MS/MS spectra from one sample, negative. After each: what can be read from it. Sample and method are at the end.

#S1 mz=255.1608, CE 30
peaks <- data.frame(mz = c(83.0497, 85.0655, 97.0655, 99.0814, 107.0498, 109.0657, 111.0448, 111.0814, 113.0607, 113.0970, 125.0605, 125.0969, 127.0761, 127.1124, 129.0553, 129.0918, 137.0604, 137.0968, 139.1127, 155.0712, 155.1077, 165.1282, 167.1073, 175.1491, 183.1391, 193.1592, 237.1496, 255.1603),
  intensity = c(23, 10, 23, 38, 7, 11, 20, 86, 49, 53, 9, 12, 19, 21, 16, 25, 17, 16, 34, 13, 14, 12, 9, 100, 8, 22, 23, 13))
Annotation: Composition C14H23O4-; not identified further. Estimated probability 1.00. It comes off at 0.9 min.
Peak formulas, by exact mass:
- 83.0497: C5H7O- (C9H16O3 lost)
- 85.0655: C5H9O- (C9H14O3 lost)
- 97.0655: C6H9O- (C8H14O3 lost)
- 99.0814: C6H11O- (C8H12O3 lost)
- 107.0498: C7H7O- (C7H16O3 lost)
- 109.0657: C7H9O- (C7H14O3 lost)
- 111.0448: C6H7O2- (C8H16O2 lost)
- 111.0814: C7H11O- (C7H12O3 lost)
- 113.0607: C6H9O2- (C8H14O2 lost)
- 113.0970: C7H13O- (C7H10O3 lost)
- 125.0605: C7H9O2- (C7H14O2 lost)
- 125.0969: C8H13O- (C6H10O3 lost)
- 127.0761: C7H11O2- (C7H12O2 lost)
- 127.1124: C8H15O- (C6H8O3 lost)
- 129.0553: C6H9O3- (C8H14O lost)
- 129.0918: C7H13O2- (C7H10O2 lost)
- 137.0604: C8H9O2- (C6H14O2 lost)
- 137.0968: C9H13O- (C5H10O3 lost)
- 139.1127: C9H15O- (C5H8O3 lost)
- 155.0712: C8H11O3- (C6H12O lost)
- 155.1077: C9H15O2- (C5H8O2 lost)
- 165.1282: C11H17O- (C3H6O3 lost)
- 167.1073: C10H15O2- (C4H8O2 lost)
- 175.1491: C13H19- (CH4O4 lost)
- 183.1391: C11H19O2- (C3H4O2 lost)
- 193.1592: C13H21O- (CH2O3 lost)
- 237.1496: C14H21O3- (H2O lost)
- 255.1603: precursor

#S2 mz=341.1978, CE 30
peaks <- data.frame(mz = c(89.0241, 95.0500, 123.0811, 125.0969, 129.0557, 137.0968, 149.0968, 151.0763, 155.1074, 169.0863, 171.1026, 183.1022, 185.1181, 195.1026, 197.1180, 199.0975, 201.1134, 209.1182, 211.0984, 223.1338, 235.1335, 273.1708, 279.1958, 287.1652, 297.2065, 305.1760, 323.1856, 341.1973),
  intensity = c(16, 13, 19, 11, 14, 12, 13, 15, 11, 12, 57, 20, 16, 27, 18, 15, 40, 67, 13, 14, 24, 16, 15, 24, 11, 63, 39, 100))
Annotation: C18H29O6-; most likely C18H30O6 as [M-H]-. No structure assigned. Estimated probability 0.96. It comes off at 0.8 min.
Peak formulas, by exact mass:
- 89.0241: C3H5O3-
- 95.0500: C6H7O-
- 123.0811: C8H11O-
- 125.0969: C8H13O-
- 129.0557: C6H9O3-
- 137.0968: C9H13O-
- 149.0968: C10H13O- (C8H16O5 lost)
- 151.0763: C9H11O2- (C9H18O4 lost)
- 155.1074: C9H15O2- (C9H14O4 lost)
- 169.0863: C9H13O3- (C9H16O3 lost)
- 171.1026: C9H15O3- (C9H14O3 lost)
- 183.1022: C10H15O3- (C8H14O3 lost)
- 185.1181: C10H17O3- (C8H12O3 lost)
- 195.1026: C11H15O3- (C7H14O3 lost)
- 197.1180: C11H17O3- (C7H12O3 lost)
- 199.0975: C10H15O4- (C8H14O2 lost)
- 201.1134: C10H17O4- (C8H12O2 lost)
- 209.1182: C12H17O3- (C6H12O3 lost)
- 211.0984: C11H15O4- (C7H14O2 lost)
- 223.1338: C13H19O3- (C5H10O3 lost)
- 235.1335: C14H19O3- (C4H10O3 lost)
- 273.1708: C14H25O5- (C4H4O lost)
- 279.1958: C17H27O3- (CH2O3 lost)
- 287.1652: C18H23O3- (3 H2O lost)
- 297.2065: C17H29O4- (CO2 lost)
- 305.1760: C18H25O4- (2 H2O lost)
- 323.1856: C18H27O5- (H2O lost)
- 341.1973: precursor

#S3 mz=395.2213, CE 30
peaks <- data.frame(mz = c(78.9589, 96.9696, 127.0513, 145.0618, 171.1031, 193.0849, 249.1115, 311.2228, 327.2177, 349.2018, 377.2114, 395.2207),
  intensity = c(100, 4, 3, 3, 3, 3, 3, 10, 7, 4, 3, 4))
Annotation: C18H36O7P-; most likely C18H37O7P as [M-H]-. No structure assigned. Estimated probability 0.95. It comes off at 0.9 min.
Structure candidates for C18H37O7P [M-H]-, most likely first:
- phosphonooxy-(10S)-hydroxyoctadecanoate, CCCCCCCCC(O)C(CCCCCCCC(=O)O)OP(=O)(O)O 0.39
- 9-hydroxy-10-phosphonooxyoctadecanoic acid, CCCCCCCCC(OP(=O)(O)O)C(O)CCCCCCCC(=O)O 0.06
- phosphono 12-hydroxyoctadecaneperoxoate, CCCCCCC(O)CCCCCCCCCCC(=O)OOP(=O)(O)O 0.03
- something else 0.52
Peak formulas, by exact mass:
- 78.9589: O3P-
- 96.9696: H2O4P-
- 311.2228: C18H31O4- (H5O3P lost)
- 395.2207: precursor

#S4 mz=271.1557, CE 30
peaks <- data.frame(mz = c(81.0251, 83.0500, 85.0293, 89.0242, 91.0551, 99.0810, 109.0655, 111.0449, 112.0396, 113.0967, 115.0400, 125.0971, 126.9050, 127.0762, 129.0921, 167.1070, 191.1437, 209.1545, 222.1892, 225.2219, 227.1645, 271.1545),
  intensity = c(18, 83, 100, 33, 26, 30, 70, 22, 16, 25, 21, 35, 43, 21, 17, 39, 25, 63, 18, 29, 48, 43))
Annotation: C14H23O5-; most likely C14H24O5 as [M-H]-. No structure assigned. Estimated probability 0.97. It comes off at 0.8 min.
Peak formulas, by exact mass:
- 83.0500: C5H7O- (C9H16O4 lost)
- 85.0293: C4H5O2- (C10H18O3 lost)
- 89.0242: C3H5O3- (C11H18O2 lost)
- 91.0551: C7H7- (C7H16O5 lost)
- 99.0810: C6H11O- (C8H12O4 lost)
- 109.0655: C7H9O- (C7H14O4 lost)
- 111.0449: C6H7O2- (C8H16O3 lost)
- 113.0967: C7H13O- (C7H10O4 lost)
- 115.0400: C5H7O3- (C9H16O2 lost)
- 125.0971: C8H13O- (C6H10O4 lost)
- 127.0762: C7H11O2- (C7H12O3 lost)
- 129.0921: C7H13O2- (C7H10O3 lost)
- 167.1070: C10H15O2- (C4H8O3 lost)
- 191.1437: C13H19O- (CH4O4 lost)
- 209.1545: C13H21O2- (CH2O3 lost)
- 227.1645: C13H23O3- (CO2 lost)
- 271.1545: precursor

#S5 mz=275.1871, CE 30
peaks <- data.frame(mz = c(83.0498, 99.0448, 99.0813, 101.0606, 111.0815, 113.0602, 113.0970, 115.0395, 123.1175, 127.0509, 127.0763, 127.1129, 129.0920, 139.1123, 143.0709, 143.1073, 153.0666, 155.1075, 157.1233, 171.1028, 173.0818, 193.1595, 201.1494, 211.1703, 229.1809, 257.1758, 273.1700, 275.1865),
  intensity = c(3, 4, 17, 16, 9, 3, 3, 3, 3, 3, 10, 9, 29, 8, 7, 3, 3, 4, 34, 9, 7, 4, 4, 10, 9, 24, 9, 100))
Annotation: Composition C14H27O5-; not identified further. Estimated probability 1.00. It comes off at 0.8 min.
Peak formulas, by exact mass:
- 83.0498: C5H7O- (C9H20O4 lost)
- 99.0448: C5H7O2- (C9H20O3 lost)
- 99.0813: C6H11O- (C8H16O4 lost)
- 101.0606: C5H9O2- (C9H18O3 lost)
- 111.0815: C7H11O- (C7H16O4 lost)
- 113.0602: C6H9O2- (C8H18O3 lost)
- 113.0970: C7H13O- (C7H14O4 lost)
- 115.0395: C5H7O3- (C9H20O2 lost)
- 123.1175: C9H15- (C5H12O5 lost)
- 127.0763: C7H11O2- (C7H16O3 lost)
- 127.1129: C8H15O- (C6H12O4 lost)
- 129.0920: C7H13O2- (C7H14O3 lost)
- 139.1123: C9H15O- (C5H12O4 lost)
- 143.0709: C7H11O3- (C7H16O2 lost)
- 143.1073: C8H15O2- (C6H12O3 lost)
- 155.1075: C9H15O2- (C5H12O3 lost)
- 157.1233: C9H17O2- (C5H10O3 lost)
- 171.1028: C9H15O3- (C5H12O2 lost)
- 173.0818: C8H13O4- (C6H14O lost)
- 193.1595: C13H21O- (CH6O4 lost)
- 201.1494: C11H21O3- (C3H6O2 lost)
- 211.1703: C13H23O2- (CH2O2 + H2O lost)
- 229.1809: C13H25O3- (CH2O2 lost)
- 257.1758: C14H25O4- (H2O lost)
- 275.1865: precursor

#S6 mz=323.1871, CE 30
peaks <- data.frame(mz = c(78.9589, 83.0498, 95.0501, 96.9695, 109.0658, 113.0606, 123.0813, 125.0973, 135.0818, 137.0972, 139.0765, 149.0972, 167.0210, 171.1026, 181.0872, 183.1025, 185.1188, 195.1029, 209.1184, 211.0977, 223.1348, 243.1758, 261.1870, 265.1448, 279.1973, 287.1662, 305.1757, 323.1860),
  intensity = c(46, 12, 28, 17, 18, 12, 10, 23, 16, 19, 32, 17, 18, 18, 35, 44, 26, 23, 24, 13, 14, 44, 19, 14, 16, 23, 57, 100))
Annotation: Composition C18H27O5-; not identified further. Estimated probability 1.00. It comes off at 0.8 min.
Peak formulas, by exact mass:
- 83.0498: C5H7O-
- 95.0501: C6H7O-
- 109.0658: C7H9O-
- 113.0606: C6H9O2-
- 123.0813: C8H11O-
- 125.0973: C8H13O- (C10H14O4 lost)
- 135.0818: C9H11O- (C9H16O4 lost)
- 137.0972: C9H13O- (C9H14O4 lost)
- 139.0765: C8H11O2- (C10H16O3 lost)
- 149.0972: C10H13O- (C8H14O4 lost)
- 171.1026: C9H15O3- (C9H12O2 lost)
- 181.0872: C10H13O3- (C8H14O2 lost)
- 183.1025: C10H15O3- (C8H12O2 lost)
- 185.1188: C10H17O3- (C8H10O2 lost)
- 195.1029: C11H15O3- (C7H12O2 lost)
- 209.1184: C12H17O3- (C6H10O2 lost)
- 211.0977: C11H15O4- (C7H12O lost)
- 223.1348: C13H19O3- (C5H8O2 lost)
- 243.1758: C17H23O- (CH4O4 lost)
- 261.1870: C17H25O2- (CH2O3 lost)
- 265.1448: C15H21O4- (C3H6O lost)
- 279.1973: C17H27O3- (CO2 lost)
- 287.1662: C18H23O3- (2 H2O lost)
- 305.1757: C18H25O4- (H2O lost)
- 323.1860: precursor

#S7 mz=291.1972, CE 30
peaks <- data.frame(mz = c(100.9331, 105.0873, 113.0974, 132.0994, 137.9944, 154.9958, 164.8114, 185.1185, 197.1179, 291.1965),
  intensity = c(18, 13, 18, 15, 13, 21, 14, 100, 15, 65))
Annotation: Composition C18H27O3-; not identified further. Possibly formed in the source. Estimated probability 0.98. It comes off at 1.0 min.
Peak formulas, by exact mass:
- 113.0974: C7H13O- (C11H14O2 lost)
- 185.1185: C10H17O3- (C8H10 lost)
- 197.1179: C11H17O3- (C7H10 lost)
- 291.1965: precursor

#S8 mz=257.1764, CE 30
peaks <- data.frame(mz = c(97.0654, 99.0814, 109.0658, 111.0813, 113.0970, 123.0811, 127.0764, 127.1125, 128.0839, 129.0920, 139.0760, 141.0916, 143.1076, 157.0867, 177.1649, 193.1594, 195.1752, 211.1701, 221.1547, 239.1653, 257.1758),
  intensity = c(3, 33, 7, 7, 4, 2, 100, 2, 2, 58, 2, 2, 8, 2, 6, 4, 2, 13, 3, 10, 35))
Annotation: Composition C14H25O4-; not identified further. Likely class: Fatty Acyls. Estimated probability 1.00. It comes off at 0.9 min.
Peak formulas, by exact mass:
- 99.0814: C6H11O- (C8H14O3 lost)
- 109.0658: C7H9O- (C7H16O3 lost)
- 111.0813: C7H11O- (C7H14O3 lost)
- 127.0764: C7H11O2- (C7H14O2 lost)
- 129.0920: C7H13O2- (C7H12O2 lost)
- 143.1076: C8H15O2- (C6H10O2 lost)
- 177.1649: C13H21- (CH4O4 lost)
- 193.1594: C13H21O- (CH2O2 + H2O lost)
- 211.1701: C13H23O2- (CH2O2 lost)
- 239.1653: C14H23O3- (H2O lost)
- 257.1758: precursor

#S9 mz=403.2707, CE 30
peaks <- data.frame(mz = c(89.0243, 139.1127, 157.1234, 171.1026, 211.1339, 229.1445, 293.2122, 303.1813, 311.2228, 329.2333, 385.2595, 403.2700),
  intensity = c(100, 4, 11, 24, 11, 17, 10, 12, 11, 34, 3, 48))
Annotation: Composition C21H39O7-; not identified further. Estimated probability 1.00. It comes off at 0.8 min.
Peak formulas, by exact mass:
- 89.0243: C3H5O3-
- 139.1127: C9H15O-
- 157.1234: C9H17O2-
- 171.1026: C9H15O3-
- 211.1339: C12H19O3- (C9H20O4 lost)
- 229.1445: C12H21O4- (C9H18O3 lost)
- 293.2122: C18H29O3- (C3H10O4 lost)
- 303.1813: C15H27O6- (C6H12O lost)
- 311.2228: C18H31O4- (C3H8O3 lost)
- 329.2333: C18H33O5- (C3H6O2 lost)
- 403.2700: precursor

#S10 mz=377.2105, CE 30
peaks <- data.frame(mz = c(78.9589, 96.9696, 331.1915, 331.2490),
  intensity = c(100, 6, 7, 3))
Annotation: C18H34O6P-; most likely C18H35O6P as [M-H]-. No structure assigned. Estimated probability 0.98. It comes off at 1.0 min.
Structure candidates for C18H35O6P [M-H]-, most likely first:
- 12-phosphonooxy-(9E)-octadecenoate, CCCCCCC(CC=CCCCCCCCC(=O)O)OP(=O)(O)O 0.10
- phosphono (Z,12R)-12-hydroxyoctadec-9-enoate, CCCCCCC(O)CC=CCCCCCCCC(=O)OP(=O)(O)O 0.09
- something else 0.81
Peak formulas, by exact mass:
- 78.9589: O3P-
- 96.9696: H2O4P-

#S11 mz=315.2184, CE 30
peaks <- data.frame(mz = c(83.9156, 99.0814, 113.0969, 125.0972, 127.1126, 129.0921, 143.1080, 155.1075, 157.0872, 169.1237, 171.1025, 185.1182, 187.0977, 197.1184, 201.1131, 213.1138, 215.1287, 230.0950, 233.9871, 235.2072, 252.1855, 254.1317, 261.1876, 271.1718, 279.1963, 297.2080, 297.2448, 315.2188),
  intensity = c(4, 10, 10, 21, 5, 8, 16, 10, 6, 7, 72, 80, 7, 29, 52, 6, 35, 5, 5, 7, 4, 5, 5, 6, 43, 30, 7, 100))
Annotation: Composition C17H31O5-; not identified further. Likely class: Fatty Acyls. Estimated probability 1.00. It comes off at 1.0 min.
Peak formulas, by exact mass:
- 99.0814: C6H11O-
- 113.0969: C7H13O-
- 125.0972: C8H13O- (C9H18O4 lost)
- 127.1126: C8H15O- (C9H16O4 lost)
- 129.0921: C7H13O2- (C10H18O3 lost)
- 143.1080: C8H15O2- (C9H16O3 lost)
- 155.1075: C9H15O2- (C8H16O3 lost)
- 157.0872: C8H13O3- (C9H18O2 lost)
- 169.1237: C10H17O2- (C7H14O3 lost)
- 171.1025: C9H15O3- (C8H16O2 lost)
- 185.1182: C10H17O3- (C7H14O2 lost)
- 187.0977: C9H15O4- (C8H16O lost)
- 197.1184: C11H17O3- (C6H14O2 lost)
- 201.1131: C10H17O4- (C7H14O lost)
- 213.1138: C11H17O4- (C6H14O lost)
- 215.1287: C11H19O4- (C6H12O lost)
- 235.2072: C16H27O- (CH4O4 lost)
- 261.1876: C17H25O2- (3 H2O lost)
- 279.1963: C17H27O3- (2 H2O lost)
- 297.2080: C17H29O4- (H2O lost)
- 315.2188: precursor

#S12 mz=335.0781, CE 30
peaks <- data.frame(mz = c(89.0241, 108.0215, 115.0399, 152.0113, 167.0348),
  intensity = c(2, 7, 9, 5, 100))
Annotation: Composition C16H15O8-; not identified further. Likely class: Benzene and substituted derivatives. Estimated probability 0.98. It comes off at 0.8 min.
Peak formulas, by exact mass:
- 115.0399: C5H7O3-
- 167.0348: C8H7O4- (C8H8O4 lost)

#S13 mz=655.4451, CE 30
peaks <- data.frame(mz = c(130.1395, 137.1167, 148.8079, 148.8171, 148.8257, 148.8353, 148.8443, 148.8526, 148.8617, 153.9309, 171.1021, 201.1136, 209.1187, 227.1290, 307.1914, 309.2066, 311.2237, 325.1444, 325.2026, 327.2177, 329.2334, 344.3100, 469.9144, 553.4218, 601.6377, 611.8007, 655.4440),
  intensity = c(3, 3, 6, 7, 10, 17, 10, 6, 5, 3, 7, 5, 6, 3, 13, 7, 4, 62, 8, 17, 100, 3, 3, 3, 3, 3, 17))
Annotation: C36H63O10-; most likely C18H32O5 as [2M-H]-. No structure assigned. Another ion of the same compound would help confirm this. Estimated probability 0.93. It comes off at 1.0 min.
Peak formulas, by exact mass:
- 171.1021: C9H15O3-
- 201.1136: C10H17O4-
- 209.1187: C12H17O3-
- 307.1914: C18H27O4-
- 309.2066: C18H29O4-
- 325.1444: C20H21O4-
- 325.2026: C18H29O5-
- 327.2177: C18H31O5-
- 329.2334: C18H33O5-
- 655.4440: precursor

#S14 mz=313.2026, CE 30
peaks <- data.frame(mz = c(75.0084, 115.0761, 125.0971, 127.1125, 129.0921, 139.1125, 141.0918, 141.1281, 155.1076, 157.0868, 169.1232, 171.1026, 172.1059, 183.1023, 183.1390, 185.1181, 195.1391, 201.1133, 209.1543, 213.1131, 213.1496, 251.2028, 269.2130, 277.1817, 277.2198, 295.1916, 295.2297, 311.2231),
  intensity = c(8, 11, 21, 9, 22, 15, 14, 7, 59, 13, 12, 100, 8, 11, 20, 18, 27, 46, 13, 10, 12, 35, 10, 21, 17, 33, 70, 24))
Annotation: C17H29O5-; most likely C17H30O5 as [M-H]-. No structure assigned. Estimated probability 0.94. It comes off at 1.0 min.
Peak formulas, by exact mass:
- 75.0084: C2H3O3-
- 115.0761: C6H11O2- (C11H18O3 lost)
- 125.0971: C8H13O- (C9H16O4 lost)
- 127.1125: C8H15O- (C9H14O4 lost)
- 129.0921: C7H13O2- (C10H16O3 lost)
- 139.1125: C9H15O- (C8H14O4 lost)
- 141.0918: C8H13O2- (C9H16O3 lost)
- 141.1281: C9H17O- (C8H12O4 lost)
- 155.1076: C9H15O2- (C8H14O3 lost)
- 157.0868: C8H13O3- (C9H16O2 lost)
- 169.1232: C10H17O2- (C7H12O3 lost)
- 171.1026: C9H15O3- (C8H14O2 lost)
- 183.1023: C10H15O3- (C7H14O2 lost)
- 183.1390: C11H19O2- (C6H10O3 lost)
- 185.1181: C10H17O3- (C7H12O2 lost)
- 195.1391: C12H19O2- (C5H10O3 lost)
- 201.1133: C10H17O4- (C7H12O lost)
- 209.1543: C13H21O2- (C4H8O3 lost)
- 213.1131: C11H17O4- (C6H12O lost)
- 213.1496: C12H21O3- (C5H8O2 lost)
- 251.2028: C16H27O2- (CH2O3 lost)
- 269.2130: C16H29O3- (CO2 lost)
- 277.1817: C17H25O3- (2 H2O lost)
- 295.1916: C17H27O4- (H2O lost)

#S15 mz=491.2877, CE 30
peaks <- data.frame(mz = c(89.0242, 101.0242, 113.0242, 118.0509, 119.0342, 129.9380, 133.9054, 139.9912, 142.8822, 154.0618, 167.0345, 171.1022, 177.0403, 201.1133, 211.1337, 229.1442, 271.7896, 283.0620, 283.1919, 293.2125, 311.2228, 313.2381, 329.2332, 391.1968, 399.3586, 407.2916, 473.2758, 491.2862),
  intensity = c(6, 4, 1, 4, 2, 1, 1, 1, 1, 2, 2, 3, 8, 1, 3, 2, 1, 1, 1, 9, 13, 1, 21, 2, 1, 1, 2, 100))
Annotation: C24H43O10-; most likely C24H44O10 as [M-H]-. No structure assigned. Estimated probability 0.99. It comes off at 0.8 min.
Peak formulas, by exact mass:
- 89.0242: C3H5O3-
- 101.0242: C4H5O3-
- 119.0342: C4H7O4-
- 167.0345: C8H7O4-
- 171.1022: C9H15O3-
- 177.0403: C6H9O6-
- 201.1133: C10H17O4-
- 211.1337: C12H19O3-
- 229.1442: C12H21O4-
- 283.1919: C16H27O4-
- 293.2125: C18H29O3- (C6H14O7 lost)
- 311.2228: C18H31O4- (C6H12O6 lost)
- 313.2381: C18H33O4- (C6H10O6 lost)
- 329.2332: C18H33O5- (C6H10O5 lost)
- 391.1968: C18H31O9- (C6H12O lost)
- 473.2758: C24H41O9- (H2O lost)
- 491.2862: precursor

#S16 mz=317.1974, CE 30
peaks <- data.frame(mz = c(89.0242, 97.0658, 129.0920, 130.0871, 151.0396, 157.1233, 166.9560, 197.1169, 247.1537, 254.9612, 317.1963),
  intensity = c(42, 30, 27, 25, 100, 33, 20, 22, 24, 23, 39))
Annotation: Composition C16H29O6-; not identified further. Estimated probability 0.98. It comes off at 0.8 min.
Peak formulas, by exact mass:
- 89.0242: C3H5O3-
- 97.0658: C6H9O-
- 129.0920: C7H13O2- (C9H16O4 lost)
- 151.0396: C8H7O3- (C8H22O3 lost)
- 157.1233: C9H17O2- (C7H12O4 lost)
- 247.1537: C12H23O5- (C4H6O lost)
- 317.1963: precursor

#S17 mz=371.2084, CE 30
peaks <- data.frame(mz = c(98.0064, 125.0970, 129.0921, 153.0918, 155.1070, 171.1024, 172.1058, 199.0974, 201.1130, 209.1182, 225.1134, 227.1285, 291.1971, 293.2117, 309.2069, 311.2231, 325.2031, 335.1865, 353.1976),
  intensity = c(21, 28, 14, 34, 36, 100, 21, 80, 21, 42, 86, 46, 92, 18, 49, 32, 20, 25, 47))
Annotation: Composition C19H31O7-; not identified further. Estimated probability 1.00. It comes off at 1.0 min.
Peak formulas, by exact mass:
- 125.0970: C8H13O-
- 129.0921: C7H13O2-
- 153.0918: C9H13O2-
- 155.1070: C9H15O2-
- 171.1024: C9H15O3-
- 199.0974: C10H15O4- (C9H16O3 lost)
- 201.1130: C10H17O4- (C9H14O3 lost)
- 209.1182: C12H17O3- (C7H14O4 lost)
- 225.1134: C12H17O4- (C7H14O3 lost)
- 227.1285: C12H19O4- (C7H12O3 lost)
- 291.1971: C18H27O3- (CH4O4 lost)
- 293.2117: C18H29O3- (CH2O4 lost)
- 309.2069: C18H29O4- (CH2O3 lost)
- 325.2031: C18H29O5- (CH2O2 lost)
- 335.1865: C19H27O5- (2 H2O lost)
- 353.1976: C19H29O6- (H2O lost)

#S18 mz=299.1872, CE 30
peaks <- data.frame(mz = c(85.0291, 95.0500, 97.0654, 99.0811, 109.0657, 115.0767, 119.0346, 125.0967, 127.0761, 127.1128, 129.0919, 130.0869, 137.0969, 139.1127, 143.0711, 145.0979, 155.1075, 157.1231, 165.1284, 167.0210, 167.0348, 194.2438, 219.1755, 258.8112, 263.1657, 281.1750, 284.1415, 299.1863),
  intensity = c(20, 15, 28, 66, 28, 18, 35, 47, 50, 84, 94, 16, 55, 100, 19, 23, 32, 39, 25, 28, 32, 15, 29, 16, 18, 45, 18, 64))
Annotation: C16H27O5-; most likely C16H28O5 as [M-H]-. No structure assigned. Estimated probability 0.98. It comes off at 0.8 min.
Peak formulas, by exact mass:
- 85.0291: C4H5O2-
- 95.0500: C6H7O-
- 97.0654: C6H9O-
- 99.0811: C6H11O-
- 109.0657: C7H9O- (C9H18O4 lost)
- 115.0767: C6H11O2- (C10H16O3 lost)
- 119.0346: C4H7O4- (C12H20O lost)
- 125.0967: C8H13O- (C8H14O4 lost)
- 127.0761: C7H11O2- (C9H16O3 lost)
- 127.1128: C8H15O- (C8H12O4 lost)
- 129.0919: C7H13O2- (C9H14O3 lost)
- 137.0969: C9H13O- (C7H14O4 lost)
- 139.1127: C9H15O- (C7H12O4 lost)
- 143.0711: C7H11O3- (C9H16O2 lost)
- 155.1075: C9H15O2- (C7H12O3 lost)
- 157.1231: C9H17O2- (C7H10O3 lost)
- 165.1284: C11H17O- (C5H10O4 lost)
- 219.1755: C15H23O- (CH4O4 lost)
- 263.1657: C16H23O3- (2 H2O lost)
- 281.1750: C16H25O4- (H2O lost)
- 299.1863: precursor

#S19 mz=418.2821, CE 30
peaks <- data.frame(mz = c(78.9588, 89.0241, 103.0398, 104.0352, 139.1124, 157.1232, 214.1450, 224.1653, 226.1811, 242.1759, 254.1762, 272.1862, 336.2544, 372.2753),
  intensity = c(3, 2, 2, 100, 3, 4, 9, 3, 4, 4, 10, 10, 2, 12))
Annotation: Composition C21H40NO7-; not identified further. Estimated probability 0.96. It comes off at 0.8 min.
Peak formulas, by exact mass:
- 104.0352: C3H6NO3-
- 214.1450: C11H20NO3-
- 226.1811: C13H24NO2- (C8H16O5 lost)
- 254.1762: C14H24NO3- (C7H16O4 lost)
- 272.1862: C14H26NO4- (C7H14O3 lost)
- 372.2753: C20H38NO5- (CH2O2 lost)

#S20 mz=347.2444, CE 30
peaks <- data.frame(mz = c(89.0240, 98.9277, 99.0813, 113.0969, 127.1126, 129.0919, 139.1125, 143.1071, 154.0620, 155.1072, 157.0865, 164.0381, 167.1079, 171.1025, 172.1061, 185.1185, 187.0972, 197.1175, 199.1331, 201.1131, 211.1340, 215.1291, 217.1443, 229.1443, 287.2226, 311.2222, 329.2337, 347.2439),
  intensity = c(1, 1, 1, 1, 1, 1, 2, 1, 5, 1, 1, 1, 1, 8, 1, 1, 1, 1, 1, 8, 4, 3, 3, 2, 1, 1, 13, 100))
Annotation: C18H35O6-; most likely C18H36O6 as [M-H]-. No structure assigned. Likely class: Fatty Acyls. Estimated probability 0.97. It comes off at 0.8 min.
Structure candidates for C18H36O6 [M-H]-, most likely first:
- 9,10,12,13-Tetrahydroxyoctadecanoic acid, CCCCCC(O)C(O)CC(O)C(O)CCCCCCCC(=O)O 0.49
- 9,10,11,12-tetrahydroxyoctadecanoic acid, CCCCCCC(O)C(O)C(O)C(O)CCCCCCCC(=O)O 0.06
- something else 0.45
Peak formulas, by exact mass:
- 89.0240: C3H5O3-
- 99.0813: C6H11O-
- 113.0969: C7H13O-
- 127.1126: C8H15O-
- 129.0919: C7H13O2-
- 139.1125: C9H15O-
- 143.1071: C8H15O2-
- 155.1072: C9H15O2- (C9H20O4 lost)
- 157.0865: C8H13O3- (C10H22O3 lost)
- 167.1079: C10H15O2- (C8H20O4 lost)
- 171.1025: C9H15O3- (C9H20O3 lost)
- 185.1185: C10H17O3- (C8H18O3 lost)
- 187.0972: C9H15O4- (C9H20O2 lost)
- 199.1331: C11H19O3- (C7H16O3 lost)
- 201.1131: C10H17O4- (C8H18O2 lost)
- 215.1291: C11H19O4- (C7H16O2 lost)
- 217.1443: C11H21O4- (C7H14O2 lost)
- 229.1443: C12H21O4- (C6H14O2 lost)
- 287.2226: C16H31O4- (C2H4O2 lost)
- 311.2222: C18H31O4- (2 H2O lost)
- 329.2337: C18H33O5- (H2O lost)
- 347.2439: precursor

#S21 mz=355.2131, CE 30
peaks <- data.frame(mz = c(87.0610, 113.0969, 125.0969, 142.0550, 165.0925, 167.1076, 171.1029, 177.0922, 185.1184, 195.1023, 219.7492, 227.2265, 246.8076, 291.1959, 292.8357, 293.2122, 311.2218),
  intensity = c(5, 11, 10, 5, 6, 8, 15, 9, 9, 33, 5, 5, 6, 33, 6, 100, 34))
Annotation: Ion formula probably C19H31O6-. Estimated probability 0.78. It comes off at 1.0 min.
Peak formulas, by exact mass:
- 113.0969: C7H13O-
- 125.0969: C8H13O-
- 165.0925: C10H13O2- (C9H18O4 lost)
- 167.1076: C10H15O2- (C9H16O4 lost)
- 171.1029: C9H15O3- (C10H16O3 lost)
- 177.0922: C11H13O2- (C8H18O4 lost)
- 185.1184: C10H17O3- (C9H14O3 lost)
- 195.1023: C11H15O3- (C8H16O3 lost)
- 291.1959: C18H27O3- (CH2O2 + H2O lost)
- 293.2122: C18H29O3- (CH2O3 lost)
- 311.2218: C18H31O4- (CO2 lost)

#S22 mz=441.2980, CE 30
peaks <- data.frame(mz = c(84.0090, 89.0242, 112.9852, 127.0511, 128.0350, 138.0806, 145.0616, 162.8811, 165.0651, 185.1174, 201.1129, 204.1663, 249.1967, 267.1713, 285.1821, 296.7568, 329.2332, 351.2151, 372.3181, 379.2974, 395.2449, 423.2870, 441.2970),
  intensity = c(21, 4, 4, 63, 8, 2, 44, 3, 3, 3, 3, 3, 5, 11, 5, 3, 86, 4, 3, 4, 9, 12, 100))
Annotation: C23H41N2O6-; most likely C23H42N2O6 as [M-H]-. No structure assigned. Likely class: Carboxylic acids and derivatives. Estimated probability 0.97. It comes off at 1.0 min.
Peak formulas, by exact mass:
- 84.0090: C3H2NO2-
- 89.0242: C3H5O3-
- 127.0511: C5H7N2O2-
- 128.0350: C5H6NO3-
- 145.0616: C5H9N2O3-
- 249.1967: C15H25N2O- (C8H16O5 lost)
- 267.1713: C14H23N2O3- (C9H18O3 lost)
- 285.1821: C14H25N2O4- (C9H16O2 lost)
- 329.2332: C18H33O5- (C5H8N2O lost)
- 379.2974: C22H39N2O3- (CH2O3 lost)
- 395.2449: C22H35O6- (CH6N2 lost)
- 423.2870: C23H39N2O5- (H2O lost)
- 441.2970: precursor

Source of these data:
Organism: Helicoverpa armigera
MS platform: Thermo Fusion Tribrid Orbitrap
Study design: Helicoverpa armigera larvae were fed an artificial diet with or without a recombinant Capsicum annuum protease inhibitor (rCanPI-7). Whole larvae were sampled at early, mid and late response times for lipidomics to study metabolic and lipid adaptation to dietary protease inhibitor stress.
Time: late response (48 h)
Method: negative mode
Material: whole larvae
Treatment: artificial diet (control)
Medium: artificial diet
Project: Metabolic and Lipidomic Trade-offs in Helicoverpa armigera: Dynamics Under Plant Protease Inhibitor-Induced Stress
